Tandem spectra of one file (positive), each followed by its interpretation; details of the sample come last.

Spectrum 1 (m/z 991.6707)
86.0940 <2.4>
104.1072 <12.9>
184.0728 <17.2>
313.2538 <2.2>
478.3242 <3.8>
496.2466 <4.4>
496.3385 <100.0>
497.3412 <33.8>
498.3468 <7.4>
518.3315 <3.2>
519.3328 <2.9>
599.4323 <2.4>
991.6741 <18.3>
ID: Ion formula C48H101N2O14P2+; adduct and structure open. Confidence 0.98. Elutes at 401 s.
Peak formulas, by exact mass: 991.6741: C48H101N2O14P2+ (precursor); 496.3385: C24H51NO7P+; 184.0728: C5H15NO4P+; 104.1072: C5H14NO+

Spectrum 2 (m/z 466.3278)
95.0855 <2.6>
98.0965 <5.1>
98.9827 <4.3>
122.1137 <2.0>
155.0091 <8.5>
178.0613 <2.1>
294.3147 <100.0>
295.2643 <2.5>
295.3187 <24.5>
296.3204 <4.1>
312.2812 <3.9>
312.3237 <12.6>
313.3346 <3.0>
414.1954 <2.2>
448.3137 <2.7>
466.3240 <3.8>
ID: C23H49NO6P+; most likely C23H48NO6P as [M+H]+. No structure assigned. Likely class: Glycerophospholipids. Confidence 0.97. Elutes at 444 s.
Possible structures for C23H48NO6P [M+H]+ (probability): CCCCCCCCC=CCCCCCCCCNCCOP(=O)(O)OCC(O)CO (in silico) 9%; none of these 91%
Peak formulas, by exact mass: 466.3240: C23H49NO6P+ (precursor); 294.3147: C20H40N+; 155.0091: C3H8O5P+; 98.0965: C6H12N+

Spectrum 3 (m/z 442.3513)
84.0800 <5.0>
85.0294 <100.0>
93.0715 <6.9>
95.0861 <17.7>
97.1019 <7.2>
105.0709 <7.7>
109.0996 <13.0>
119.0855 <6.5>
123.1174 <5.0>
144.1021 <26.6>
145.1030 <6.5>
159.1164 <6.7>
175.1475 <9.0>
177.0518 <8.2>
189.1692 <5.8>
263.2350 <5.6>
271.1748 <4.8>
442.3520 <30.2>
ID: Lipid: CAR 18:1;O (C25H47NO5, [M+H]+). The places of the oxygens and of any double bond are not determined. Elutes at 371 s.
Peak formulas, by exact mass: 442.3520: C25H48NO5+ (precursor); 175.1475: C13H19+; 159.1164: C12H15+; 144.1021: C7H14NO2+; 123.1174: C9H15+; 119.0855: C9H11+; 97.1019: C7H13+; 95.0861: C7H11+; 84.0800: C5H10N+

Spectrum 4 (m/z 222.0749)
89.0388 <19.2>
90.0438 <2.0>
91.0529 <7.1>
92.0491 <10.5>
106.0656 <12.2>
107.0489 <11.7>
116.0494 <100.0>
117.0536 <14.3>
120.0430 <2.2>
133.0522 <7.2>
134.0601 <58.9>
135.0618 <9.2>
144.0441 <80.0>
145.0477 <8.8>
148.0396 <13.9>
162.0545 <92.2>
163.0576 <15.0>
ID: C11H12NO4+; most likely C11H11NO4 as [M+H]+. No structure assigned. Confidence 0.99. Elutes at 209 s.
Possible structures for C11H11NO4 [M+H]+ (probability): 3,5-dihydroxy-3-(2-oxopropyl)-1H-indol-2-one, CC(=O)CC1(O)C(=O)Nc2ccc(O)cc21 22%; Methyl 5-hydroxyoxindole-3-acetate, COC(=O)CC1C(=O)Nc2ccc(O)cc21 16%; (7-hydroxy-2-oxo-3,4-dihydro-1H-quinolin-3-yl) acetate, CC(=O)OC1Cc2ccc(O)cc2NC1=O 3%; none of these 59%
Peak formulas, by exact mass: 162.0545: C9H8NO2+ (C2H4O2 lost); 148.0396: C8H6NO2+ (C3H6O2 lost); 144.0441: C9H6NO+ (C2H6O3 lost); 134.0601: C8H8NO+ (C3H4O3 lost); 116.0494: C8H6N+; 107.0489: C7H7O+; 106.0656: C7H8N+; 92.0491: C6H6N+; 89.0388: C7H5+

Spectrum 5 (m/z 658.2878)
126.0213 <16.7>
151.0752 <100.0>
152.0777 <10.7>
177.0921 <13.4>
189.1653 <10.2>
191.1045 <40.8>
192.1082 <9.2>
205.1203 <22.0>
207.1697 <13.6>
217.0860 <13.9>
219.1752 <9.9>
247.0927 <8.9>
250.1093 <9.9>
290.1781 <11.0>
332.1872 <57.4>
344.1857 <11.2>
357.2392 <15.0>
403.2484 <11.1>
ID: Ion C33H37FN9O5+; neutral C33H36FN9O5, RDBE 20; structure open. Elutes at 289 s.
Peak formulas, by exact mass: 250.1093: C11H13FN5O+; 247.0927: C10H11N6O2+; 219.1752: C12H24FO2+; 207.1697: C9H23N2O3+; 205.1203: C6H14FN6O+; 189.1653: C11H22FO+; 177.0921: C8H14FO3+

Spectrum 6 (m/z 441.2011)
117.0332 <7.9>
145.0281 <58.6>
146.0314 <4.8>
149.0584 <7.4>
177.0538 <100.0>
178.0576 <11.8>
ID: Tentative: Diferuloyl putrescine (C24H28N2O6, [M+H]+), COc1cc(C=CC(=O)NCCCCNC(=O)C=Cc2ccc(O)c(OC)c2)ccc1O, or a close isomer. Elutes at 254 s.
Peak formulas, by exact mass: 177.0538: C10H9O3+; 149.0584: C9H9O2+; 145.0281: C9H5O2+; 117.0332: C8H5O+

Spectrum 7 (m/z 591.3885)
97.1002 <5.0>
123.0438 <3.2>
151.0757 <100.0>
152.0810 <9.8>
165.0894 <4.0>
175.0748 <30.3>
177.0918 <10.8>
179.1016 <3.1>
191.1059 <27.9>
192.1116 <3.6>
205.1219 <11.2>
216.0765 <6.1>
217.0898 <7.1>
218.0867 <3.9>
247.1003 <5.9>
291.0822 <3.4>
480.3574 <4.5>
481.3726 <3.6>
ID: Ion formula C34H55O8+; adduct and structure open. Likely class: Prenol lipids. Confidence 0.95. Elutes at 439 s.
Peak formulas, by exact mass: 205.1219: C13H17O2+; 191.1059: C12H15O2+; 175.0748: C11H11O2+; 151.0757: C9H11O2+; 97.1002: C7H13+

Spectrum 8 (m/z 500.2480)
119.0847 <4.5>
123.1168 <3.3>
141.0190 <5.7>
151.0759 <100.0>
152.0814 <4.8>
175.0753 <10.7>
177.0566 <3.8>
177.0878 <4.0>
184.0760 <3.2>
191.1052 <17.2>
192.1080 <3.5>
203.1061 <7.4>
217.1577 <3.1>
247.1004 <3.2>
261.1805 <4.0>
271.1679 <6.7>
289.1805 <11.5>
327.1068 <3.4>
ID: C24H38NO10+; most likely C24H34O10 as [M+NH4]+. No structure assigned. Confidence 0.93. Elutes at 286 s.
Peak formulas, by exact mass: 289.1805: C21H23N+•; 271.1679: C18H23O2+; 203.1061: C13H15O2+; 191.1052: C12H15O2+; 175.0753: C11H11O2+; 151.0759: C9H11O2+; 119.0847: C9H11+

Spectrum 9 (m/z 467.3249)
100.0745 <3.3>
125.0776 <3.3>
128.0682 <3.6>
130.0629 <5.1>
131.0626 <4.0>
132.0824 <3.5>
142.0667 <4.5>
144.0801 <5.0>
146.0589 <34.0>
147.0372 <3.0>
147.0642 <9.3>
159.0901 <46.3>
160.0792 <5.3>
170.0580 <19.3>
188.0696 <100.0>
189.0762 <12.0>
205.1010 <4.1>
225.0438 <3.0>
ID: C29H42N2O3, seen as [M+H]+: FA 18:2 amide of tryptophan. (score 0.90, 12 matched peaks). Elutes at 482 s.
Peak formulas, by exact mass: 205.1010: C16H13+; 188.0696: C11H10NO2+; 146.0589: C9H8NO+; 144.0801: C10H10N+

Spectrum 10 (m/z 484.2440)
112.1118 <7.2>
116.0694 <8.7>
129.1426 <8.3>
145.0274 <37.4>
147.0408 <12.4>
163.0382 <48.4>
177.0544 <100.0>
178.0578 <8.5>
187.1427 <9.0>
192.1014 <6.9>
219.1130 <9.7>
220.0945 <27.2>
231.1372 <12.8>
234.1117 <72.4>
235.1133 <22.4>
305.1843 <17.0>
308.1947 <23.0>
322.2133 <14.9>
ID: Ion formula C26H34N3O6+; adduct and structure open. Confidence 1.00. Elutes at 217 s.
Peak formulas, by exact mass: 322.2133: C19H30O4+•; 308.1947: C16H26N3O3+; 305.1843: C17H25N2O3+; 234.1117: C13H16NO3+; 231.1372: C15H19O2+; 219.1130: C12H15N2O2+; 192.1014: C11H14NO2+; 187.1427: C9H19N2O2+; 177.0544: C10H9O3+; 163.0382: C9H7O3+; 145.0274: C9H5O2+; 116.0694: C5H10NO2+; 112.1118: C7H14N+

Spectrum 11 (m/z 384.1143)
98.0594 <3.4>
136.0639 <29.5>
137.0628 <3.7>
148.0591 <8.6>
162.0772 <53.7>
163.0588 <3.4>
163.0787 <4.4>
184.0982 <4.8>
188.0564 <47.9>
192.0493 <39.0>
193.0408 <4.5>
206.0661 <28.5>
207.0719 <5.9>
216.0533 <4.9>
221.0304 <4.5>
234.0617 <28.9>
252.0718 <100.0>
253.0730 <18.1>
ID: Level 3: C14H17N5O8 | [M+H]+ | S-N6-succinyladenosine or isomer | O=C(O)CC(Nc1ncnc2c1ncn2C1OC(CO)C(O)C1O)C(=O)O. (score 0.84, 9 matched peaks). Elutes at 141 s.
Peak formulas, by exact mass: 252.0718: C9H10N5O4+; 234.0617: C9H8N5O3+; 192.0493: C6H10NO6+; 188.0564: C8H6N5O+; 162.0772: C7H8N5+; 148.0591: C5H10NO4+

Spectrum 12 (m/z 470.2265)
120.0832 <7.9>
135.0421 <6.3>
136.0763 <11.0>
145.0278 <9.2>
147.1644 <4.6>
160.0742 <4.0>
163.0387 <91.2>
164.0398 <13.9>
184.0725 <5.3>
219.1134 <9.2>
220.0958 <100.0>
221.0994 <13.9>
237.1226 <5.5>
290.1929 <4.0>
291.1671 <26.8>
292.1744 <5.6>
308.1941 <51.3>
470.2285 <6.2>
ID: Formula C25H31N3O6, ion [M+H]+. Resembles Di-caffeoyl-spermidine (O=C(C=Cc1ccc(O)c(O)c1)NCCCCNCCCNC(=O)C=Cc1ccc(O)c(O)c1) but not peak for peak; possibly an isomer. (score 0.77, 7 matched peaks). Elutes at 203 s.
Peak formulas, by exact mass: 470.2285: C25H32N3O6+ (precursor); 220.0958: C12H14NO3+; 163.0387: C9H7O3+

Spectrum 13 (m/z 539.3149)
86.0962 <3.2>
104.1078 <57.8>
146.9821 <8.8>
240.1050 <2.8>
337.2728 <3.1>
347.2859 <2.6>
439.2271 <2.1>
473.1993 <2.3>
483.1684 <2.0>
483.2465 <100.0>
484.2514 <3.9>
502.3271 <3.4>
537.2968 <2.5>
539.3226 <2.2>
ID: No confident match or formula. Elutes at 387 s.

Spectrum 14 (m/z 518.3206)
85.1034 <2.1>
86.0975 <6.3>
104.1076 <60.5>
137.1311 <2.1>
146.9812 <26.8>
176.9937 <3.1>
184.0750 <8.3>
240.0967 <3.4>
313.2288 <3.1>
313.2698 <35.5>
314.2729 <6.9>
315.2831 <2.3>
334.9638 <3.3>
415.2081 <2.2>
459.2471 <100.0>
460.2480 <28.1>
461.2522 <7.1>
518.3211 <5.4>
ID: [M+Na]+ of LPC 16:0, C24H50NO7P. Confidence 0.95. Elutes at 401 s.
Peak formulas, by exact mass: 518.3211: C24H50NNaO7P+ (precursor); 459.2471: C21H41NaO7P+ (C3H9N lost); 184.0750: C12H10NO+; 146.9812: C2H5NaO4P+; 104.1076: C5H14NO+

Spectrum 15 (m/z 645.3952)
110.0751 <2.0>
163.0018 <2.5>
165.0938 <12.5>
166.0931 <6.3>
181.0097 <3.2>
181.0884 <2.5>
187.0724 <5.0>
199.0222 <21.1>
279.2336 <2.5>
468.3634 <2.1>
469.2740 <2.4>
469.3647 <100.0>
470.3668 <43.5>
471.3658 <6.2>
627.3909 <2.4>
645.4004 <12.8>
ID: C35H58NaO9+; most likely C35H58O9 as [M+Na]+. No structure assigned. Confidence 0.96. Elutes at 450 s.
Peak formulas, by exact mass: 645.4004: C35H58NaO9+ (precursor); 469.3647: C29H50NaO3+; 199.0222: C8H7O6+; 187.0724: C10H12NaO2+

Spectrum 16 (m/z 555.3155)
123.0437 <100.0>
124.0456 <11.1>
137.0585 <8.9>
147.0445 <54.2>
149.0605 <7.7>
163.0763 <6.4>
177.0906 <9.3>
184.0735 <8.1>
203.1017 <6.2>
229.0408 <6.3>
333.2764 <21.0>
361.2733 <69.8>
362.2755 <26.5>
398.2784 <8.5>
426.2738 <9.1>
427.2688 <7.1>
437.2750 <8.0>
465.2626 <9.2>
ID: C29H47O10+; most likely C29H46O10 as [M+H]+. No structure assigned. Confidence 0.92. Elutes at 381 s.
Peak formulas, by exact mass: 465.2626: C29H37O5+ (H10O5 lost); 437.2750: C21H41O9+; 427.2688: C23H39O7+; 361.2733: C23H37O3+; 333.2764: C22H37O2+; 177.0906: C11H13O2+; 147.0445: C9H7O2+; 137.0585: C8H9O2+; 123.0437: C7H7O2+

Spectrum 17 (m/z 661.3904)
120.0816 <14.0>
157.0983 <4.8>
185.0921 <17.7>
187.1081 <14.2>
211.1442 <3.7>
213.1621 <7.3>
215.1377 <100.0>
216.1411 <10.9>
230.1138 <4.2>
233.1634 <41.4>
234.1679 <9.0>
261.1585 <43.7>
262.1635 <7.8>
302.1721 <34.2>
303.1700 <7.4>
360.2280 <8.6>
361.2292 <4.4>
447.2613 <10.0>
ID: C33H53N6O8+; most likely C33H52N6O8 as [M+H]+. No structure assigned. Confidence 0.96. Elutes at 237 s.
Possible structures for C33H52N6O8 [M+H]+ (probability): CC(C)CC(NC(=O)C(N)Cc1ccccc1)C(=O)NC(C(=O)NC(CO)C(=O)N1CCCC1C(=O)NC(C(=O)O)C(C)C)C(C)C (in silico) 9%; CCC(C)C(NC(=O)C(N)Cc1ccccc1)C(=O)NC(C(=O)NC(CO)C(=O)N1CCCC1C(=O)NC(C(=O)O)C(C)C)C(C)C (in silico) 5%; none of these 86%
Peak formulas, by exact mass: 447.2613: C25H37NO6+•; 360.2280: C20H30N3O3+; 303.1700: C17H23N2O3+; 261.1585: C15H21N2O2+; 233.1634: C14H21N2O+; 230.1138: C9H16N3O4+; 215.1377: C10H19N2O3+; 187.1081: C8H15N2O3+; 185.0921: C8H13N2O3+

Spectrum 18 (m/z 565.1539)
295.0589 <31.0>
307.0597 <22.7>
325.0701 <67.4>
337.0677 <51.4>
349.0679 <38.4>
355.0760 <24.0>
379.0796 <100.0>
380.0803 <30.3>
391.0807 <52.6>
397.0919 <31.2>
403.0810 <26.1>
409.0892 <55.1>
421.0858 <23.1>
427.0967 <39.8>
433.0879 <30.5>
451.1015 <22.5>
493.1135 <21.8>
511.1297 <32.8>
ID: Level 2: Isoschaftoside | C26H28O14 | [M+H]+ | O=c1cc(-c2ccc(O)cc2)oc2c(C3OC(CO)C(O)C(O)C3O)c(O)c(C3OCC(O)C(O)C3O)c(O)c12. Elutes at 201 s.
Peak formulas, by exact mass: 493.1135: C26H21O10+ (H8O4 lost); 451.1015: C24H19O9+; 403.0810: C23H15O7+; 397.0919: C21H17O8+; 325.0701: C18H13O6+; 307.0597: C18H11O5+; 295.0589: C17H11O5+

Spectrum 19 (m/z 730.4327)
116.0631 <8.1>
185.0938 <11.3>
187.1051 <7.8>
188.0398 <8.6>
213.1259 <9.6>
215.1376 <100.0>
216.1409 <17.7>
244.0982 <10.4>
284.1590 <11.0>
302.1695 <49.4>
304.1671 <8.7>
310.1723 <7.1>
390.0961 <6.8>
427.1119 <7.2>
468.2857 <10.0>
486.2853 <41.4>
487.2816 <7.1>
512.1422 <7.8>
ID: Unknown. Elutes at 187 s.

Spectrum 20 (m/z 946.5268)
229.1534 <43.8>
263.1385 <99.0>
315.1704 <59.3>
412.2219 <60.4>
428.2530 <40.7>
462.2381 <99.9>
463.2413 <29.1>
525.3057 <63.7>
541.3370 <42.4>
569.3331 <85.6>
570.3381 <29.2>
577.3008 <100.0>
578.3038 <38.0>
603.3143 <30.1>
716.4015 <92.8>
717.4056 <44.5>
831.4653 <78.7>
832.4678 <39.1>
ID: No annotation. Elutes at 373 s.

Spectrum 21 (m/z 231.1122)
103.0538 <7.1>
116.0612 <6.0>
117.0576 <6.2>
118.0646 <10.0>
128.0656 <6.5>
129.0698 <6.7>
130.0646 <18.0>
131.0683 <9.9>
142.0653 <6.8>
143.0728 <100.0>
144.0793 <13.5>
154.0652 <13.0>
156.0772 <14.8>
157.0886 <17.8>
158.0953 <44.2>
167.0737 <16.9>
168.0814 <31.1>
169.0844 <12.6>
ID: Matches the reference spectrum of Tetrahydroharman-3-carboxylic acid. Formula C13H14N2O2, ion [M+H]+, structure CC1NC(C(=O)O)Cc2c1[nH]c1ccccc21. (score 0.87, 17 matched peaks). Elutes at 178 s.
Peak formulas, by exact mass: 158.0953: C11H12N+ (C2H3NO2 lost); 157.0886: C11H11N+•; 154.0652: C11H8N+ (C2H7NO2 lost); 143.0728: C10H9N+•; 142.0653: C10H8N+ (C3H7NO2 lost); 130.0646: C9H8N+ indolylmethyl (quinolinium); 129.0698: C10H9+; 118.0646: C8H8N+

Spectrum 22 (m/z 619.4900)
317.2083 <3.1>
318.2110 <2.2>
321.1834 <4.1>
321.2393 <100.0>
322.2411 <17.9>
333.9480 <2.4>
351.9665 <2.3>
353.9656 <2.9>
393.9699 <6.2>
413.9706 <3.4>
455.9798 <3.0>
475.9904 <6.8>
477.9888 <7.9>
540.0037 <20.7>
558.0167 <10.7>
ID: Ion formula C36H68NaO6+; adduct and structure open. Confidence 0.90. Elutes at 414 s.
Peak formulas, by exact mass: 321.2393: C18H34NaO3+

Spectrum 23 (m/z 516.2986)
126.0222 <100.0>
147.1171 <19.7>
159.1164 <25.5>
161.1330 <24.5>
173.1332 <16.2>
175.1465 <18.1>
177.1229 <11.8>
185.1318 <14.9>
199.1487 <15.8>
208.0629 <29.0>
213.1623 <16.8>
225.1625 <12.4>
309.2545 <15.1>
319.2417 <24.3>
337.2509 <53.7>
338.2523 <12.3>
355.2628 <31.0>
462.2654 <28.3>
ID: C26H46NO7S+; most likely C26H45NO7S as [M+H]+. No structure assigned. Confidence 0.96. Elutes at 257 s.
Possible structures for C26H45NO7S [M+H]+ (probability): taurohyocholic acid, CC(CCC(=O)NCCS(=O)(=O)O)C1CCC2C3C(O)C(O)C4CC(O)CCC4(C)C3CCC12C 30%; CC(CCC(=O)NCCS(=O)(=O)O)C1CCC2C3(O)CCC4CC(O)CCC4(C)C3CC(O)C12C 5%; CC(CCC(=O)NCCS(=O)(=O)O)C1CCC2C3CC(O)C4CC(O)CCC4(C)C3CC(O)C12C 3%; none of these 62%
Peak formulas, by exact mass: 462.2654: C26H40NO4S+ (3 H2O lost); 355.2628: C24H35O2+; 337.2509: C24H33O+; 319.2417: C24H31+; 225.1625: C17H21+; 213.1623: C16H21+; 208.0629: C7H14NO4S+; 185.1318: C14H17+; 161.1330: C12H17+; 159.1164: C12H15+; 147.1171: C11H15+; 126.0222: C2H8NO3S+

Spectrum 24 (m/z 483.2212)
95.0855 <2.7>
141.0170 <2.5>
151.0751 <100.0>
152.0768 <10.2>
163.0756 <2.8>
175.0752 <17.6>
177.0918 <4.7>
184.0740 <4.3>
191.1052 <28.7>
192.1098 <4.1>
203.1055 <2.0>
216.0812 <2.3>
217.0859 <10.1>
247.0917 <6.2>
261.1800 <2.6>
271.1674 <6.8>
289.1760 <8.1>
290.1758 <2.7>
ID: C24H35O10+; most likely C24H34O10 as [M+H]+. No structure assigned. Confidence 0.91. Elutes at 286 s.
Peak formulas, by exact mass: 271.1674: C18H23O2+; 217.0859: C13H13O3+; 191.1052: C12H15O2+; 175.0752: C11H11O2+; 151.0751: C9H11O2+

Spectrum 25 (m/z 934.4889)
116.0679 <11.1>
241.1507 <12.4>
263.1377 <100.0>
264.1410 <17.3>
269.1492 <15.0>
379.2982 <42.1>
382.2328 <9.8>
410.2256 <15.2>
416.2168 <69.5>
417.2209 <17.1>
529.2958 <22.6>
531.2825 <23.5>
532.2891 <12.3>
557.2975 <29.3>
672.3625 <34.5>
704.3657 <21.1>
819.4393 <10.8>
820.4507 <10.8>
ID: Unknown. Elutes at 317 s.

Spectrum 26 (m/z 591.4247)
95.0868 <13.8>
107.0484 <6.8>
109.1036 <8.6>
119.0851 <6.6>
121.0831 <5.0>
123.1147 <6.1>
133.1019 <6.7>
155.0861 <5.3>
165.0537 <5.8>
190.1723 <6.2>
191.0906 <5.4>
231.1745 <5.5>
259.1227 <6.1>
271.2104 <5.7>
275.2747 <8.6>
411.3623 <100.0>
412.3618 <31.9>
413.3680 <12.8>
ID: Ion formula C35H59O7+; adduct and structure open. Confidence 0.97. Elutes at 489 s.
Peak formulas, by exact mass: 411.3623: C29H47O+; 231.1745: C16H23O+; 191.0906: C8H15O5+; 165.0537: C9H9O3+; 155.0861: C12H11+; 119.0851: C9H11+; 107.0484: C7H7O+

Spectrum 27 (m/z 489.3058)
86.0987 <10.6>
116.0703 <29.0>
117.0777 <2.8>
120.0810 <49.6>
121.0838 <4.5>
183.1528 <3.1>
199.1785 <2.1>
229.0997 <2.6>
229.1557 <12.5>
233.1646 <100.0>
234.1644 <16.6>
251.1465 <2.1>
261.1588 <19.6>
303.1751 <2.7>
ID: Ion formula C26H41N4O5+; adduct and structure open. Confidence 1.00. Elutes at 248 s.
Peak formulas, by exact mass: 261.1588: C15H21N2O2+; 233.1646: C14H21N2O+; 229.1557: C14H19N3+•; 120.0810: C8H10N+; 116.0703: C5H10NO2+

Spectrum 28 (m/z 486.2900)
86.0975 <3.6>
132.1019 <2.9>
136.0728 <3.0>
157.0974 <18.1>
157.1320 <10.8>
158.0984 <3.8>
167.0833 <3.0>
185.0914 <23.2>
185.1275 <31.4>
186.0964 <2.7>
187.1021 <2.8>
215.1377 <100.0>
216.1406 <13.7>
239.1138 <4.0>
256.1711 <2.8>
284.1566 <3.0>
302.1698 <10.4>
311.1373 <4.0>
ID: C22H40N5O7+; most likely C22H39N5O7 as [M+H]+. No structure assigned. Confidence 0.97. Elutes at 185 s.
Possible structures for C22H39N5O7 [M+H]+ (probability): CC(C)CC(N)C(=O)NC(C)C(=O)NC(CO)C(=O)N1CCCC1C(=O)NC(C(=O)O)C(C)C (in silico) 9%; CC(C)CC(NC(=O)C(C)N)C(=O)NC(CO)C(=O)N1CCCC1C(=O)NC(C(=O)O)C(C)C (in silico) 3%; none of these 88%
Peak formulas, by exact mass: 302.1698: C13H24N3O5+; 239.1138: C10H15N4O3+; 215.1377: C10H19N2O3+; 185.1275: C9H17N2O2+; 185.0914: C8H13N2O3+; 157.0974: C7H13N2O2+

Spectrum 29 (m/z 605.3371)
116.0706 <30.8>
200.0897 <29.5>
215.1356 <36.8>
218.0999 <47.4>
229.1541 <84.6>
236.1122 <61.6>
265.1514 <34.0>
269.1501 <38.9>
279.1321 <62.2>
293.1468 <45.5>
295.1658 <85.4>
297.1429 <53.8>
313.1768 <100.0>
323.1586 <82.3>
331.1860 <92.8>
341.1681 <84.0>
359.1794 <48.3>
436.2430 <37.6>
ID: C27H49N4O11+; most likely C27H48N4O11 as [M+H]+. No structure assigned. Likely class: Carboxylic acids and derivatives. Confidence 0.91. Elutes at 204 s.
Peak formulas, by exact mass: 436.2430: C24H36O7+•; 359.1794: C16H27N2O7+; 331.1860: C15H27N2O6+; 323.1586: C16H23N2O5+; 313.1768: C18H23N3O2+•; 297.1429: C14H21N2O5+; 295.1658: C18H21N3O+•; 279.1321: C14H19N2O4+; 269.1501: C13H21N2O4+; 236.1122: C9H18NO6+; 229.1541: C11H21N2O3+; 200.0897: C7H12N4O3+•; 116.0706: C5H10NO2+

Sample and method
Species: Mus musculus
Acquired on: maXis
Study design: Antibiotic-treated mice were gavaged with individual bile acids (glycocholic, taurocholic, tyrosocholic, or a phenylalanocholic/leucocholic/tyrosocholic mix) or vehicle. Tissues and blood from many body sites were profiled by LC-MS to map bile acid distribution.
Extract: methanol-water (7:3)
Treatment: gavage of Glycocholic acid
Background: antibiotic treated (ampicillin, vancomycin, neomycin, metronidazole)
Health: healthy
Method: C18 reverse phase, ESI positive, maXis Impact HD
Material: caecum
Study: Antibiotic Mice All Tissue
